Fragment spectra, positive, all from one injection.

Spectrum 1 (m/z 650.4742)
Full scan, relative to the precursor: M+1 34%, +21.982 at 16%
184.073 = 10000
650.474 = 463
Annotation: Composition C34H69NO8P+; not identified further. Class: Glycerophospholipids. Estimated probability 1.00. RT = 393 s Collision energy 25.
Fragment ions: 184.073 = C5H15NO4P+; 650.474 = precursor

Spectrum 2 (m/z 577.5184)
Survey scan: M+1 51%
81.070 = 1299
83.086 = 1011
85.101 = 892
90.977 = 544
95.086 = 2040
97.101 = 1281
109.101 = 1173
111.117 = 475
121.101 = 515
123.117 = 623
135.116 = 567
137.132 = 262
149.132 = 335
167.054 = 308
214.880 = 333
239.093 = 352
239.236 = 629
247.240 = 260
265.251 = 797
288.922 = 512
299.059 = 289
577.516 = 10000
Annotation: Composition C37H69O4+; not identified further. Class: Glycerolipids. Estimated probability 1.00. RT = 398 s Collision energy 25.
Fragment ions: 81.070 = C6H9+; 83.086 = C6H11+; 85.101 = C6H13+; 95.086 = C7H11+; 97.101 = C7H13+; 109.101 = C8H13+; 111.117 = C8H15+; 121.101 = C9H13+; 123.117 = C9H15+; 135.116 = C10H15+; 137.132 = C10H17+; 149.132 = C11H17+; 239.236 = C16H31O+; 577.516 = precursor

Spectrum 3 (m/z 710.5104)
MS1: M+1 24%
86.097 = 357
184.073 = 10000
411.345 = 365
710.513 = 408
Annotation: ether phosphatidylcholine; PC O-32:5; C40H72NO7P; [M+H]+. Sum composition; the individual chains are not resolved. RT = 400 s Collision energy 25.
Fragment ions: 184.073 = C5H15NO4P+; 710.513 = precursor

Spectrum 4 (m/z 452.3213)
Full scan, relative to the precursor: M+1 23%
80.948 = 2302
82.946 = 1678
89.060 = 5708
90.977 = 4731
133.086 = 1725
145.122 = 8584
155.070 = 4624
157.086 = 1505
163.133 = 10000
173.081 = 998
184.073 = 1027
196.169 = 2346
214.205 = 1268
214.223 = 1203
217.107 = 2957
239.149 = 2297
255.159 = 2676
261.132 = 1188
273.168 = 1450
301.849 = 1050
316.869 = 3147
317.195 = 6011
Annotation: Composition C22H46NO8+; not identified further. Estimated probability 0.97. RT = 404 s Collision energy 25.
Fragment ions: 89.060 = C4H9O2+; 133.086 = C6H13O3+; 145.122 = C8H17O2+; 155.070 = C8H11O3+; 157.086 = C8H13O3+; 163.133 = C8H19O3+; 173.081 = C8H13O4+; 184.073 = C9H12O4+•; 196.169 = C12H22NO+; 217.107 = C10H17O5+; 239.149 = C10H23O6+

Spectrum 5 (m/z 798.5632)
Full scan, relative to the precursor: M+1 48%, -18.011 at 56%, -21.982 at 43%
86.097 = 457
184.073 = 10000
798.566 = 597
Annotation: Lipid PC 36:4;O (C44H80NO9P, [M+H]+); chains and positions are not fixed. Estimated probability 0.98. RT = 405 s Collision energy 25.
Fragment ions: 86.097 = C5H12N+; 184.073 = C5H15NO4P+; 798.566 = precursor

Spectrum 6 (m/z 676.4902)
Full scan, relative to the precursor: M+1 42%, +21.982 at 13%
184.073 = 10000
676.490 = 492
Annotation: Lipid PC 28:1 (C36H70NO8P, [M+H]+); chains and positions are not fixed. Estimated probability 0.99. RT = 405 s Collision energy 25.
Fragment ions: 184.073 = C5H15NO4P+; 676.490 = precursor

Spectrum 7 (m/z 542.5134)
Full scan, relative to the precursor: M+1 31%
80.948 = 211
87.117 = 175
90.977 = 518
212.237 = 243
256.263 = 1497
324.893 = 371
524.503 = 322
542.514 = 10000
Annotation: Composition C33H68NO4+; not identified further. Estimated probability 0.91. RT = 408 s Collision energy 25.
Fragment ions: 87.117 = C6H15+; 212.237 = C14H30N+; 256.263 = C16H34NO+; 524.503 = C33H66NO3+; 542.514 = precursor

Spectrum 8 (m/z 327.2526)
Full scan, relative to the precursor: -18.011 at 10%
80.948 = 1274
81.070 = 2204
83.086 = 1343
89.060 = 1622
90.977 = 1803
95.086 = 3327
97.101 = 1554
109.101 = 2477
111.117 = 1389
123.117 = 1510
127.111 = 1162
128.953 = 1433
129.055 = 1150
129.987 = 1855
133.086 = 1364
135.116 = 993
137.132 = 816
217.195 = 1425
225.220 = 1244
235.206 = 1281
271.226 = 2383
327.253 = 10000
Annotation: Composition C19H35O4+; not identified further. Estimated probability 0.98. RT = 410 s Collision energy 25.
Fragment ions: 81.070 = C6H9+; 83.086 = C6H11+; 95.086 = C7H11+; 97.101 = C7H13+; 109.101 = C8H13+; 111.117 = C8H15+; 123.117 = C9H15+; 127.111 = C8H15O+; 129.055 = C6H9O3+; 135.116 = C10H15+; 137.132 = C10H17+; 217.195 = C16H25+; 235.206 = C16H27O+; 327.253 = precursor

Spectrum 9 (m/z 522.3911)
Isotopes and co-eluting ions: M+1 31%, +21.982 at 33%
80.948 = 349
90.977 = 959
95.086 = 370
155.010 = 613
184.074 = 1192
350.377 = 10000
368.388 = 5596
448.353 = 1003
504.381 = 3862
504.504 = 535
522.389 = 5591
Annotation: Tentative: LPE O-22:1 (C27H56NO6P, [M+H]+). Double-bond position and branching are not determined. Compound class: ether lysophosphatidylethanolamine. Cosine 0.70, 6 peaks. RT = 412 s Collision energy 25.
Fragment ions: 350.377 = C24H48N+; 368.388 = C24H50NO+; 504.381 = C27H55NO5P+; 522.389 = precursor

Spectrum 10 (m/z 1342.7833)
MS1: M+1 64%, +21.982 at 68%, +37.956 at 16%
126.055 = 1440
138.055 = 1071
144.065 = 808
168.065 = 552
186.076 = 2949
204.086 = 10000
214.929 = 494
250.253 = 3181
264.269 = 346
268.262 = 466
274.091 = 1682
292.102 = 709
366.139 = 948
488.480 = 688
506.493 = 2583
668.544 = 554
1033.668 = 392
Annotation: Likely formula C64H115N3O26 ([M+H]+, ion C64H116N3O26+). Class: Sphingolipids. Estimated probability 0.92. RT = 415 s Collision energy 25.
Structure candidates for C64H115N3O26 [M+H]+, most likely first: CCCCCCCCCCCCC=CC(O)C(COC1OC(CO)C(OC2OC(CO)C(OC3OC(CO)C(O)C(O)C3NC(C)=O)C(OC3(C(=O)O)CC(O)C(NC(C)=O)C(C(O)C(O)CO)O3)C2O)C(O)C1O)NC(=O)CCCCCCCCCCCCCCC (in silico): 0.08; GM2 d18:1/15:0, CCCCCCCCCCCCCC=CC(O)C(COC1OC(CO)C(OC2OC(CO)C(OC3OC(CO)C(O)C(O)C3NC(C)=O)C(OC3(C(=O)O)CC(O)C(NC(C)=O)C(C(O)C(O)CO)O3)C2O)C(O)C1O)NC(=O)CCCCCCCCCCCCCC: 0.04; other: 0.88
Fragment ions: 126.055 = C6H8NO2+; 138.055 = C7H8NO2+; 144.065 = C6H10NO3+; 168.065 = C8H10NO3+; 186.076 = C8H12NO4+; 204.086 = C8H14NO5+; 250.253 = C17H32N+; 366.139 = C14H24NO10+; 488.480 = C28H62N3O3+; 506.493 = C33H64NO2+

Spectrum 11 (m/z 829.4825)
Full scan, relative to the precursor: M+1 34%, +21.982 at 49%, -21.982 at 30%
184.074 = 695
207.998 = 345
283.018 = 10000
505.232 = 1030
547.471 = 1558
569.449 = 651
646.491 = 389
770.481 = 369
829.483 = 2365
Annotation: Lipid PI 32:2 (C41H75O13P, [M+Na]+); chains and positions are not fixed. Estimated probability 0.94. RT = 415 s Collision energy 25.
Fragment ions: 283.018 = C6H13NaO9P+; 829.483 = precursor

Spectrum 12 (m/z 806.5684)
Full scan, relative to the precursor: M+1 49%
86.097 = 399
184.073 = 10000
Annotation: [M+H]+ of PC 38:6, C46H80NO8P (rule-based lipid annotation). RT = 416 s Collision energy 25.
Fragment ions: 184.073 = C5H15NO4P+

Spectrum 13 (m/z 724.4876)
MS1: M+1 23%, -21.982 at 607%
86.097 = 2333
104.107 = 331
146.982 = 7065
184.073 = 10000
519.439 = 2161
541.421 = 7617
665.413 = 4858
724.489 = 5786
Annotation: Composition C38H72NNaO8P+; not identified further. Class: Glycerophospholipids. Estimated probability 0.98. RT = 421 s Collision energy 25.
Fragment ions: 86.097 = C5H12N+; 146.982 = C2H5NaO4P+; 519.439 = C31H60NaO4+; 724.489 = precursor

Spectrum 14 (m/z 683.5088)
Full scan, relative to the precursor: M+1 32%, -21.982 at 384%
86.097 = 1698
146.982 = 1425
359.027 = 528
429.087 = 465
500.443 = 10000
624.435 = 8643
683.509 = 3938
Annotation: Likely formula C36H73N2O6P ([M+Na]+, ion C36H73N2NaO6P+). Class: Sphingolipids. Estimated probability 0.97. RT = 422 s Collision energy 25.
Fragment ions: 86.097 = C5H12N+; 146.982 = C2H5NaO4P+; 500.443 = C31H59NNaO2+; 683.509 = precursor

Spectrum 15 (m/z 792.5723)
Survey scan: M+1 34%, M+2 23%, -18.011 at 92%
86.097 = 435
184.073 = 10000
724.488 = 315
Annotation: Lipid PC 34:1;O2 (C42H82NO10P, [M+H]+); chains and positions are not fixed. Estimated probability 0.91. RT = 424 s Collision energy 25.
Fragment ions: 86.097 = C5H12N+; 184.073 = C5H15NO4P+

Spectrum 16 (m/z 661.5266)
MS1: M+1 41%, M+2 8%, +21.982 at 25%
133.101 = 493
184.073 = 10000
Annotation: sphingomyelin; SM 31:1;O2; C36H73N2O6P; [M+H]+. Only the total of carbons and double bonds is known. RT = 424 s Collision energy 25.
Fragment ions: 133.101 = C10H13+; 184.073 = C5H15NO4P+

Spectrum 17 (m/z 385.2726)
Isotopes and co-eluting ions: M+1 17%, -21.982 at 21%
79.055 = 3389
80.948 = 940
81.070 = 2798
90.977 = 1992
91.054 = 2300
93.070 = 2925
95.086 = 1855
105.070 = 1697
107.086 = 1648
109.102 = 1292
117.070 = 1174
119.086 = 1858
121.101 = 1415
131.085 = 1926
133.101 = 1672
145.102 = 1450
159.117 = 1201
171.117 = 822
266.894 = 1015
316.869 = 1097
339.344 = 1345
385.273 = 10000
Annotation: Composition C25H37O3+; not identified further. May be an in-source fragment. Estimated probability 1.00. RT = 425 s Collision energy 25.
Fragment ions: 79.055 = C6H7+; 81.070 = C6H9+; 91.054 = C7H7+; 93.070 = C7H9+; 95.086 = C7H11+; 105.070 = C8H9+; 107.086 = C8H11+; 109.102 = C8H13+; 117.070 = C9H9+; 119.086 = C9H11+; 121.101 = C9H13+; 131.085 = C10H11+; 133.101 = C10H13+; 145.102 = C11H13+; 159.117 = C12H15+; 171.117 = C13H15+; 385.273 = precursor

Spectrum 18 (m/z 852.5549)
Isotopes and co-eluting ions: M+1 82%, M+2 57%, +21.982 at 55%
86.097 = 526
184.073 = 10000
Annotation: Level 3: PC 42:11 | C50H78NO8P | [M+H]+. RT = 426 s Collision energy 25.
Fragment ions: 86.097 = C5H12N+; 184.073 = C5H15NO4P+

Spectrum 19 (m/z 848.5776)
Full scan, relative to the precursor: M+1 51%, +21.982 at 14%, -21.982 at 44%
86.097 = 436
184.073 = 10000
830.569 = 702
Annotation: Likely formula C48H82NO9P ([M+H]+, ion C48H83NO9P+). Class: Glycerophospholipids. Estimated probability 0.91. RT = 427 s Collision energy 25.
Fragment ions: 86.097 = C5H12N+; 184.073 = C5H15NO4P+; 830.569 = C48H81NO8P+

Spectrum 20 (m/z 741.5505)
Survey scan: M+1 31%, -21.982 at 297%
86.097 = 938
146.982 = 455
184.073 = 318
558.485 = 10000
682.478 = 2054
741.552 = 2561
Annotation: Likely formula C39H79N2O7P ([M+Na]+, ion C39H79N2NaO7P+). Class: Sphingolipids. Estimated probability 0.97. RT = 430 s Collision energy 25.
Fragment ions: 86.097 = C5H12N+; 146.982 = C2H5NaO4P+; 558.485 = C34H65NNaO3+; 682.478 = C36H70NNaO7P+; 741.552 = precursor

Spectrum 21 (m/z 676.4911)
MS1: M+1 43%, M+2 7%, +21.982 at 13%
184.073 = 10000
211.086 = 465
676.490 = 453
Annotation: Lipid: PC 28:1 (C36H70NO8P, [M+H]+). Sum composition; the individual chains are not resolved. RT = 432 s Collision energy 25.
Fragment ions: 184.073 = C5H15NO4P+; 676.490 = precursor

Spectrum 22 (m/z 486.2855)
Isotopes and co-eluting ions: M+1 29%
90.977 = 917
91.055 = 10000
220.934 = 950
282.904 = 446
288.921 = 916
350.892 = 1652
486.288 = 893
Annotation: Not annotated. RT = 433 s Collision energy 25.

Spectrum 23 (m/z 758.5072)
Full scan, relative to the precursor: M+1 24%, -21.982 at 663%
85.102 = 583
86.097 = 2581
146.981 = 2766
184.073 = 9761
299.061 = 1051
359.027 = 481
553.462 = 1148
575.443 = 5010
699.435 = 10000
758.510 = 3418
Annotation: Composition C42H74NNaO7P+; not identified further. Estimated probability 0.93. RT = 434 s Collision energy 25.
Fragment ions: 85.102 = C6H13+; 86.097 = C5H12N+; 146.981 = C2H5NaO4P+; 553.462 = C37H61O3+; 699.435 = C39H65NaO7P+; 758.510 = precursor

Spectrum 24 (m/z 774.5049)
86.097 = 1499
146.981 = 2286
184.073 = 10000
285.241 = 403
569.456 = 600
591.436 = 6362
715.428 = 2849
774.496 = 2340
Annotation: Composition C42H74NNaO8P+; not identified further. Class: Glycerophospholipids. Estimated probability 0.96. RT = 436 s Collision energy 25.
Fragment ions: 86.097 = C5H12N+; 146.981 = C2H5NaO4P+; 591.436 = C30H65NaO7P+; 774.496 = precursor

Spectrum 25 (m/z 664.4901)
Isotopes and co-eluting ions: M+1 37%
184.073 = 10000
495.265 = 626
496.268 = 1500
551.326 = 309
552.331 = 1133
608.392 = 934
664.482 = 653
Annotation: Lipid: PC 27:0 (C35H70NO8P, [M+H]+). RT = 437 s Collision energy 25.
Fragment ions: 184.073 = C5H15NO4P+

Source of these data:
Source: Homo sapiens
Acquired on: ABI Sciex 6600 TripleTOF
Genotype: wild type
Strain: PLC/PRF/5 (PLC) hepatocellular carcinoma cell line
Material: Cultured cells
Run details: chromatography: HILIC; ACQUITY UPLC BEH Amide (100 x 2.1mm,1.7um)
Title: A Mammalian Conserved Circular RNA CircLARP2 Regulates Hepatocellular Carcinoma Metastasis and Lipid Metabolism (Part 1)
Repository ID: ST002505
